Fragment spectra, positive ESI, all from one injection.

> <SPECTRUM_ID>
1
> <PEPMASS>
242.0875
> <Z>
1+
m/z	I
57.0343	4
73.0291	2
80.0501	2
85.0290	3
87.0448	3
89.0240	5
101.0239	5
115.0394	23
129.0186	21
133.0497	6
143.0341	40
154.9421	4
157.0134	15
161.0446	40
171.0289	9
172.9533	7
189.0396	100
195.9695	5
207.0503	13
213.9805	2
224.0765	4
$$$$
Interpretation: Likely formula C7H12O8 ([M+NH4]+, ion C7H16NO8+). tR 64 s.
Structure candidates for C7H12O8 [M+NH4]+, most likely first: 0.07 2,3,5-trihydroxy-4-methoxyhexanedioic acid, COC(C(O)C(=O)O)C(O)C(O)C(=O)O; 0.04 3,4,5,6-tetrahydroxy-4-methoxyoxane-2-carboxylic acid, COC1(O)C(O)C(O)OC(C(=O)O)C1O; 0.04 3,4,5,6-tetrahydroxy-3-methoxyoxane-2-carboxylic acid, COC1(O)C(C(=O)O)OC(O)C(O)C1O; 0.03 2,3,4-trihydroxy-5-methoxyhexanedioic acid, COC(C(=O)O)C(O)C(O)C(O)C(=O)O (in silico); 0.82 other
Peaks: 207.0503: C7H11O7+ (loss of H2O + NH3); 189.0396: C7H9O6+ (loss of 2 H2O + NH3); 171.0289: C7H7O5+ (loss of H9NO3); 161.0446: C6H9O5+ (loss of CH7NO3); 157.0134: C6H5O5+ (loss of CH11NO3); 143.0341: C6H7O4+ (loss of CH9NO4); 133.0497: C5H9O4+ (loss of C2H7NO4); 129.0186: C5H5O4+ (loss of C2H11NO4); 115.0394: C5H7O3+ (loss of C2H9NO5); 101.0239: C4H5O3+ (loss of C3H11NO5); 89.0240: C3H5O3+ (loss of C4H11NO5)

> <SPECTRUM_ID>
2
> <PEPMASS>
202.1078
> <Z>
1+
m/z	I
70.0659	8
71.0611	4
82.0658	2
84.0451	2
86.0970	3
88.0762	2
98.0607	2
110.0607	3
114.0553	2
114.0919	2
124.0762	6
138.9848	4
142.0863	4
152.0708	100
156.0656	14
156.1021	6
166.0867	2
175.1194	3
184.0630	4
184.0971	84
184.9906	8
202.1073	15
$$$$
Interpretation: Composition C9H16NO4+; not identified further. tR 66 s.
Peaks: 202.1073: precursor; 184.0971: C9H14NO3+ (loss of H2O); 156.1021: C8H14NO2+ (loss of CH2O2); 156.0656: C7H10NO3+ (loss of C2H6O); 152.0708: C8H10NO2+ (loss of CH6O2); 124.0762: C7H10NO+ (loss of C2H6O3); 70.0659: C4H8N+ (loss of C5H8O4)

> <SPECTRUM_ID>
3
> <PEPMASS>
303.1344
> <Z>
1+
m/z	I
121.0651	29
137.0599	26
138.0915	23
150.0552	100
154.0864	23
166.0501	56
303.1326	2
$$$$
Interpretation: Likely formula C16H18N2O4 ([M+H]+, ion C16H19N2O4+). tR 68 s.
Peaks: 303.1326: precursor; 166.0501: C8H8NO3+ (loss of C8H11NO); 154.0864: C8H12NO2+ (loss of C8H7NO2); 150.0552: C8H8NO2+ (loss of C8H11NO2); 138.0915: C8H12NO+ (loss of C8H7NO3); 137.0599: C8H9O2+ (loss of C8H10N2O2); 121.0651: C8H9O+ (loss of C8H10N2O3)

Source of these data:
Species: Piper methysticum
Acquired on: Q Exactive
Strain: Honokane
Material: stem
Dataset: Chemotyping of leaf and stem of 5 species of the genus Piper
Keywords: piper
